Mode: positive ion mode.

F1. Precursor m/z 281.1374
mz:55.0549 int:2
mz:57.0342 int:10 (C3H5O+)
mz:61.0291 int:12 (C2H5O2+)
mz:69.0341 int:35 (C4H5O+)
mz:71.0499 int:2
mz:73.0290 int:3
mz:81.0340 int:5 (C5H5O+)
mz:83.0497 int:15 (C5H7O+)
mz:85.0289 int:15 (C4H5O2+)
mz:87.0446 int:3
mz:91.0395 int:8 (C3H7O3+)
mz:91.0545 int:2
mz:99.0444 int:4
mz:105.0702 int:4
mz:107.0858 int:59 (C8H11+)
mz:111.0443 int:11 (C6H7O2+)
mz:119.0857 int:8 (C9H11+)
mz:129.0547 int:11 (C6H9O3+)
mz:133.0648 int:44 (C9H9O+)
mz:135.0804 int:100 (C9H11O+)
mz:147.0650 int:8 (C6H11O4+)
mz:281.1380 int:4 (precursor)
Assignment: The ion is C15H21O5+. It comes off at 0.8 min.

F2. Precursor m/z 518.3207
mz:57.0708 int:2
mz:60.0815 int:3
mz:86.0969 int:19 (C5H12N+)
mz:104.1073 int:100 (C5H14NO+)
mz:146.9817 int:18 (C2H5NaO4P+)
mz:184.0732 int:3
mz:313.2730 int:11 (C19H37O3+)
mz:459.2476 int:49 (C21H41NaO7P+ loss of C3H9N)
mz:518.3214 int:57 (precursor)
Assignment: LPC 16:0, C24H50NO7P, [M+Na]+ (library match). Branching and the place of the chain on the backbone are not determined. It comes off at 1.5 min.

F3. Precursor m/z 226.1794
mz:55.0550 int:6
mz:67.0549 int:36
mz:69.0707 int:15
mz:79.0550 int:21 (C6H7+)
mz:81.0704 int:100 (C6H9+)
mz:83.0861 int:25 (C6H11+)
mz:91.0547 int:12 (C7H7+)
mz:93.0704 int:30 (C7H9+)
mz:95.0859 int:77 (C7H11+)
mz:97.0651 int:5 (C6H9O+)
mz:97.1016 int:11 (C7H13+)
mz:107.0858 int:48 (C8H11+)
mz:109.1013 int:13 (C8H13+)
mz:111.0809 int:10 (C7H11O+)
mz:121.1012 int:25 (C9H13+)
mz:131.0856 int:34 (C10H11+ loss of C3H13NO2)
mz:135.1166 int:4 (C10H15+ loss of C3H9NO2)
mz:145.1019 int:10 (C11H13+ loss of C2H11NO2)
mz:147.1170 int:12 (C11H15+ loss of C2H9NO2)
mz:149.1324 int:19 (C11H17+ loss of C2H7NO2)
mz:163.1481 int:33 (C12H19+ loss of CH5NO2)
mz:173.1325 int:70 (C13H17+ loss of 2 H2O + NH3)
mz:180.1747 int:25 (C12H22N+ loss of CH2O2)
mz:191.1433 int:21 (C13H19O+ loss of H2O + NH3)
mz:208.1702 int:14 (C13H22NO+ loss of H2O)
mz:209.1534 int:25 (C13H21O2+ loss of NH3)
mz:209.9883 int:5
mz:226.1798 int:46 (precursor)
Assignment: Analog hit: Brassylic acid | O=C(O)CCCCCCCCCCCC(=O)O | [M+H-H2O]+ | delta -0.9840 | +HN -O. (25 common, 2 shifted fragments) That gives C13H24NO2+. Suggests O replaced by NH (such as acid to amide). The formula is firmer than the structure. It comes off at 0.8 min.

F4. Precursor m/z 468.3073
mz:60.0815 int:6 (C3H10N+)
mz:86.0969 int:24 (C5H12N+)
mz:104.1073 int:73 (C5H14NO+)
mz:125.0000 int:12 (C2H6O4P+)
mz:184.0732 int:100 (C5H15NO4P+)
mz:285.2420 int:3
mz:450.2960 int:7
mz:468.3080 int:53 (precursor)
Assignment: LPC 14:0, C22H46NO7P, [M+H]+; lysophosphatidylcholine by its class-specific fragments. Branching and the place of the chain on the backbone are not determined. It comes off at 1.3 min.

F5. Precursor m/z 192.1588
mz:59.0498 int:7 (C3H7O+)
mz:81.0703 int:3 (C6H9+)
mz:96.0811 int:2 (C6H10N+ loss of C3H12O3)
mz:98.0967 int:40 (C6H12N+ loss of C3H10O3)
mz:114.0914 int:4 (C6H12NO+ loss of C3H10O2)
mz:116.1071 int:14 (C6H14NO+ loss of C3H8O2)
mz:138.1276 int:3 (C9H16N+ loss of 3 H2O)
mz:156.1381 int:27 (C9H18NO+ loss of 2 H2O)
mz:174.1485 int:96 (C9H20NO2+ loss of H2O)
mz:192.1591 int:100 (precursor)
Assignment: Neutral formula C9H21NO3 ([M+H]+); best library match Triisopropanolamine, SMILES CC(O)CN(CC(C)O)CC(C)O. It comes off at 1.0 min.

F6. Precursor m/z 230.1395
mz:82.0654 int:5 (C5H8N+)
mz:107.0604 int:2 (C6H7N2+)
mz:111.1035 int:1
mz:124.0869 int:11 (C6H10N3+)
mz:148.0864 int:3 (C8H10N3+ loss of C4H6N2)
mz:149.0820 int:3 (C7H9N4+ loss of C5H7N)
mz:161.0433 int:1
mz:189.1130 int:4 (C10H13N4+ loss of C2H3N)
mz:209.8829 int:1
mz:209.9027 int:1
mz:212.2367 int:1
mz:230.1397 int:100 (precursor)
Assignment: The ion is C12H16N5+. It comes off at 1.6 min.

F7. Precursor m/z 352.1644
mz:103.0545 int:3 (C8H7+)
mz:120.0809 int:100 (C8H10N+ phenylalanine immonium)
mz:146.0599 int:10 (C9H8NO+)
mz:159.0915 int:5 (C10H11N2+ tryptophan immonium)
mz:175.0869 int:4 (C10H11N2O+)
mz:188.0704 int:52 (C11H10NO2+ (piece *C(Cc1c[nH]c2ccccc12)C(=O)O))
mz:205.0970 int:32 (C11H13N2O2+ (piece *NC(Cc1c[nH]c2ccccc12)C(=O)O))
mz:352.1651 int:34 (precursor)
Assignment: [M+H]+ of H-phe-trp-oh (C20H21N3O3); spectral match. NC(Cc1ccccc1)C(=O)NC(Cc1c[nH]c2ccccc12)C(=O)O. It comes off at 1.3 min.

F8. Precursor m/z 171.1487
mz:55.0548 int:5 (C4H7+)
mz:72.0450 int:68 (C3H6NO+ loss of C6H13N)
mz:83.0860 int:15 (C6H11+ loss of C3H8N2O)
mz:89.0714 int:76 (C3H9N2O+ loss of C6H10)
mz:154.1222 int:4 (C9H16NO+ loss of NH3)
mz:171.1490 int:100 (precursor)
Assignment: C9H19N2O+; most likely C9H18N2O as [M+H]+. No structure assigned. It comes off at 0.9 min.
Candidates for C9H18N2O [M+H]+, with the chance of each: 3-Cyclohexyl-1,1-dimethylurea, CN(C)C(=O)NC1CCCCC1, p=0.28 | other, p=0.72

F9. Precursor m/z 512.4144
mz:57.0706 int:3
mz:71.0861 int:3
mz:85.1018 int:2
mz:87.0444 int:2
mz:89.0601 int:100 (C4H9O2+)
mz:97.0766 int:2
mz:98.0721 int:3
mz:133.0858 int:55 (C6H13O3+)
mz:177.1118 int:12 (C8H17O4+)
mz:221.1377 int:3
mz:283.1739 int:9
mz:327.2007 int:63 (C14H31O8+)
mz:495.3906 int:13 (C26H55O8+ loss of NH3)
mz:512.4197 int:14 (precursor)
Assignment: C26H58NO8+; most likely C26H54O8 as [M+NH4]+. No structure assigned. It comes off at 0.8 min.
Candidates for C26H54O8 [M+NH4]+, with the chance of each: Dodecylheptaglycol, CCCCCCCCCCCCOCCOCCOCCOCCOCCOCCOCCO, p=0.30 | CCCCCCCCCCC(C)OCCOCCOCCOCCOCCOCCOCCO (in silico), p=0.05 | other, p=0.65

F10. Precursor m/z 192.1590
mz:54.9206 int:3
mz:59.0499 int:6 (C3H7O+)
mz:98.0968 int:42 (C6H12N+ loss of C3H10O3)
mz:114.0534 int:3
mz:114.0914 int:5 (C6H12NO+ loss of C3H10O2)
mz:116.1071 int:16 (C6H14NO+ loss of C3H8O2)
mz:156.1385 int:23 (C9H18NO+ loss of 2 H2O)
mz:174.1485 int:98 (C9H20NO2+ loss of H2O)
mz:192.1592 int:100 (precursor)
Assignment: Triisopropanolamine, C9H21NO3, [M+H]+, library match (level 2). SMILES CC(O)CN(CC(C)O)CC(C)O. It comes off at 1.9 min.

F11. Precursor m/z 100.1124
mz:55.0550 int:48 (C4H7+ loss of C2H7N)
mz:56.0502 int:6 (C3H6N+ loss of C3H8)
mz:56.9656 int:7
mz:82.0660 int:7
mz:83.0860 int:100 (C6H11+ loss of NH3)
mz:100.1123 int:13 (precursor)
Assignment: The ion is C6H14N+. It comes off at 0.7 min.

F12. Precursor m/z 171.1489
mz:55.0550 int:5 (C4H7+)
mz:72.0450 int:67 (C3H6NO+ loss of C6H13N)
mz:83.0860 int:15 (C6H11+ loss of C3H8N2O)
mz:89.0714 int:81 (C3H9N2O+ loss of C6H10)
mz:171.1490 int:100 (precursor)
Assignment: C9H19N2O+; most likely C9H18N2O as [M+H]+. No structure assigned. It comes off at 0.2 min.
Candidates for C9H18N2O [M+H]+, with the chance of each: 3-Cyclohexyl-1,1-dimethylurea, CN(C)C(=O)NC1CCCCC1, p=0.28 | other, p=0.72

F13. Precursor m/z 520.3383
mz:60.0815 int:5 (C3H10N+)
mz:86.0969 int:22 (C5H12N+)
mz:104.1072 int:63 (C5H14NO+)
mz:124.9999 int:9 (C2H6O4P+)
mz:184.0731 int:100 (C5H15NO4P+)
mz:502.3284 int:5 (C26H49NO6P+ loss of H2O)
mz:520.3393 int:33 (precursor)
Assignment: Fragments are those of a lysophosphatidylcholine. Mass fits LPC 18:2, C26H50NO7P, as [M+H]+. It comes off at 1.2 min.

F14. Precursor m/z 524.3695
mz:60.0815 int:6 (C3H10N+)
mz:86.0969 int:24 (C5H12N+)
mz:104.1072 int:70 (C5H14NO+)
mz:124.9998 int:11 (C2H6O4P+)
mz:184.0731 int:100 (C5H15NO4P+)
mz:506.3597 int:6 (C26H53NO6P+ loss of H2O)
mz:524.3702 int:50 (precursor)
Assignment: Fragments are those of a lysophosphatidylcholine. Mass fits LPC 18:0, C26H54NO7P, as [M+H]+. The spectrum gives chain length, not branching or attachment site. It comes off at 1.2 min.

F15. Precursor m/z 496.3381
mz:60.0814 int:5 (C3H10N+)
mz:86.0969 int:19 (C5H12N+)
mz:104.1072 int:56 (C5H14NO+)
mz:124.9998 int:8 (C2H6O4P+)
mz:184.0730 int:100 (C5H15NO4P+)
mz:313.2727 int:2
mz:478.3283 int:6 (C24H49NO6P+ loss of H2O)
mz:496.3391 int:39 (precursor)
Assignment: [M+H]+ of LPC 16:0, C24H50NO7P (rule-based lipid annotation). It comes off at 1.2 min.

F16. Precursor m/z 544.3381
mz:60.0815 int:8 (C3H10N+)
mz:71.0734 int:2
mz:86.0969 int:32 (C5H12N+)
mz:104.1073 int:90 (C5H14NO+)
mz:124.9999 int:12 (C2H6O4P+)
mz:146.9816 int:4
mz:184.0731 int:100 (C5H15NO4P+)
mz:339.2872 int:2
mz:485.2631 int:7
mz:526.3290 int:5 (C28H49NO6P+ loss of H2O)
mz:544.3386 int:43 (precursor)
Assignment: Lipid LPC 20:4 (C28H50NO7P, [M+H]+); chains and positions are not fixed. It comes off at 1.2 min.

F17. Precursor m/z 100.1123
mz:55.0550 int:61 (C4H7+ loss of C2H7N)
mz:56.0501 int:7 (C3H6N+ loss of C3H8)
mz:56.9655 int:7
mz:57.9404 int:5
mz:82.0655 int:6
mz:83.0498 int:6
mz:83.0607 int:26
mz:83.0861 int:100 (C6H11+ loss of NH3)
mz:100.1122 int:20 (precursor)
Assignment: The ion is C6H14N+. It comes off at 2.1 min.

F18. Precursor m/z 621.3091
mz:57.0706 int:34 (C4H9+)
mz:83.0496 int:8 (C5H7O+)
mz:141.0696 int:7 (C11H9+)
mz:143.0853 int:7 (C11H11+)
mz:147.0203 int:7 (C5H8O3P+)
mz:147.1165 int:21 (C11H15+)
mz:159.0802 int:14 (C11H11O+)
mz:175.0152 int:8 (C6H8O4P+)
mz:193.0410 int:4
mz:205.0410 int:5
mz:213.1633 int:6 (C16H21+)
mz:215.1426 int:19 (C15H19O+)
mz:223.0514 int:100 (C11H12O3P+)
mz:241.0619 int:17 (C11H14O4P+)
mz:241.1946 int:6
mz:243.1738 int:6 (C17H23O+)
mz:244.9971 int:6
mz:271.2050 int:29 (C19H27O+)
mz:279.1138 int:44 (C15H20O3P+)
mz:297.1242 int:7
mz:321.0286 int:4
mz:335.1762 int:27
mz:397.0594 int:9
mz:433.1533 int:11
mz:453.1218 int:29 (C21H27O7P2+)
mz:509.1846 int:57 (C25H35O7P2+)
mz:565.2472 int:35
mz:621.3094 int:65 (precursor)
Assignment: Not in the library, but it fragments like Bis (2,4-di-tert-butylphenyl) pentaerythritol diphosphite (CC(C)(C)c1ccc(OP2OCC3(CO2)COP(Oc2ccc(C(C)(C)C)cc2C(C)(C)C)OC3)c(C(C)(C)C)c1) offset by +15.9949 = +O. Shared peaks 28, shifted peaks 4. That gives C33H50O7P2 ([M+H]+). The scaffold is a hypothesis. It comes off at 0.7 min.

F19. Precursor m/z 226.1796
mz:55.0550 int:16 (C4H7+)
mz:67.0550 int:18 (C5H7+)
mz:69.0705 int:18 (C5H9+)
mz:71.0863 int:5 (C5H11+)
mz:79.0546 int:8 (C6H7+)
mz:81.0704 int:48 (C6H9+)
mz:83.0861 int:44 (C6H11+)
mz:93.0702 int:16 (C7H9+)
mz:95.0860 int:37 (C7H11+)
mz:96.0810 int:5 (C6H10N+)
mz:97.0655 int:7 (C6H9O+)
mz:97.1015 int:28 (C7H13+)
mz:100.0758 int:7 (C5H10NO+)
mz:107.0858 int:33 (C8H11+)
mz:109.1011 int:5 (C8H13+)
mz:114.0916 int:6 (C6H12NO+)
mz:121.1012 int:23 (C9H13+)
mz:124.1120 int:6 (C8H14N+)
mz:131.0865 int:7
mz:163.1479 int:47 (C12H19+ loss of CH5NO2)
mz:173.1326 int:17
mz:180.1745 int:92 (C12H22N+ loss of CH2O2)
mz:181.1582 int:18 (C12H21O+ loss of CH3NO)
mz:184.0943 int:5
mz:198.1856 int:13
mz:208.1683 int:25
mz:211.1228 int:33
mz:226.1798 int:100 (precursor)
Assignment: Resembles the [M+H-H2O]+ spectrum of FA 13:1;O2 (m/z 227.1642); the precursor differs by +HN -O. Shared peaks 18, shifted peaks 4. That gives C13H24NO2+. The scaffold is a hypothesis. It comes off at 2.0 min.

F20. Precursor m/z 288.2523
mz:57.0704 int:4
mz:70.0658 int:17 (C4H8N+)
mz:88.0762 int:100 (C4H10NO+)
mz:106.0865 int:81 (C4H12NO2+)
mz:209.2632 int:3
mz:227.2001 int:44 (C14H27O2+ loss of C2H7NO)
mz:288.2530 int:54 (precursor)
Assignment: Neutral formula C16H33NO3 ([M+H]+); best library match Lauryl diethanolamide, SMILES CCCCCCCCCCCC(=O)N(CCO)CCO. Chain, branch and double-bond positions are not determined. It comes off at 0.9 min.

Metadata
Species: Homo sapiens
Instrument: Q-Exactive HF
Study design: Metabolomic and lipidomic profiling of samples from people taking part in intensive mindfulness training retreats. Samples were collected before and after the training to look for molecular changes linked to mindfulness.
Treatment: after mindfulness training
Time: after training
Title: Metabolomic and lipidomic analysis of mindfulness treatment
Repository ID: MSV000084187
